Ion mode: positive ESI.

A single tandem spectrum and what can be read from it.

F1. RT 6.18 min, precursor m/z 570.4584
VERY STRONG (>70%) at m/z 89.060 [C4H9O2+].
STRONG (30-70%) at m/z 133.086 [C6H13O3+].
MEDIUM (10-30%) at m/z 177.113 [C8H17O4+], 371.228 [C16H35O9+].
WEAK (<10%) at m/z 73.065, 87.044 [C4H7O2+], 90.063, 107.071, 134.090, 372.232.
What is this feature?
Ion C29H64NO9+, likely [M+NH4]+ of C29H60O9; structure open. Confidence 0.96.
Candidates for C29H60O9 [M+NH4]+, with the chance of each: CCCCCCCCCCCC(C)OCCOCCOCCOCCOCCOCCOCCOCCO, p=26% | CCCCCCCCCCCCCOCCOCCOCCOCCOCCOCCOCCOCCO, p=14% | CCCCCCCCCCC(CC)OCCOCCOCCOCCOCCOCCOCCOCCO (in silico), p=4% | CCCCCCC(CCCCCC)OCCOCCOCCOCCOCCOCCOCCOCCO (in silico), p=3% | other, p=53%
